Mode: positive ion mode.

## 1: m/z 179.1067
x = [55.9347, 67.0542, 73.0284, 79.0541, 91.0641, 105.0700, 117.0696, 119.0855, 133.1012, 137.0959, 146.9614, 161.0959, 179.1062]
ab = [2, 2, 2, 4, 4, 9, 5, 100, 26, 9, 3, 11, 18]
ann = ["", "", "", "", "", "C8H9+ (loss of C3H6O2)", "C9H9+ (loss of C2H6O2)", "C9H11+ (loss of C2H4O2)", "C10H13+ (loss of CH2O2)", "C9H13O+ (loss of C2H2O)", "", "C11H13O+ (loss of H2O)", "C11H15O2+ precursor"]
Call: Composition C11H15O2+; not identified further. Confidence 1.00. tR 4.1 min.

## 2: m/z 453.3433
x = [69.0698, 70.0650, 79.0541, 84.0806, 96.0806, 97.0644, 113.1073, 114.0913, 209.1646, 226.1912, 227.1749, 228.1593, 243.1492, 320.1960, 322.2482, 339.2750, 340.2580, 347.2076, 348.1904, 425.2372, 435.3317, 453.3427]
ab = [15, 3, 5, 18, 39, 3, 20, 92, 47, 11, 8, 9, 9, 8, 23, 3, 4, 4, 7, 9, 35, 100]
ann = ["C5H9+", "", "C6H7+", "C5H10N+", "C6H10N+", "", "C6H13N2+", "C6H12NO+", "C12H21N2O+", "C12H24N3O+", "C12H23N2O2+", "C12H22NO3+", "C15H19N2O+", "", "C18H32N3O2+", "", "C18H34N3O3+", "", "", "", "C24H43N4O3+ (loss of H2O)", "C24H45N4O4+ precursor"]
Call: Composition C24H45N4O4+; not identified further. Confidence 0.99. tR 4.1 min.

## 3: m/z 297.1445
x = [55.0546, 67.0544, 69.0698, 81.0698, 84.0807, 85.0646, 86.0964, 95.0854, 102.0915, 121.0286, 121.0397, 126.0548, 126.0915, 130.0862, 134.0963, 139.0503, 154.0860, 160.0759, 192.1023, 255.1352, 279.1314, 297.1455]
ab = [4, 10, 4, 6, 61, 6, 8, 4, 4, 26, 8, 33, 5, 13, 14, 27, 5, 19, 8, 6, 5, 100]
ann = ["C4H7+", "C5H7+", "C5H9+", "C6H9+", "C5H10N+", "C5H9O+", "C5H12N+", "C7H11+", "C5H12NO+", "C7H5O2+", "C6H5N2O+", "C6H8NO2+", "C7H12NO+", "C6H12NO2+", "C9H12N+", "C6H7N2O2+", "C8H12NO2+", "C10H10NO+", "C11H14NO2+", "", "", "C14H21N2O5+ precursor"]
Call: Best ion formula, uncertain: C14H21N2O5+. Confidence 0.53. tR 4.1 min.

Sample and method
Sample origin: Mus musculus
Mass spectrometer: Q Exactive
Extract: 70% methanol
Genotype: heterozygous Baat knockout
Material: feces
Study: BAAT knockout mouse metabolome
Tags: Mouse, bile acid, BAAT
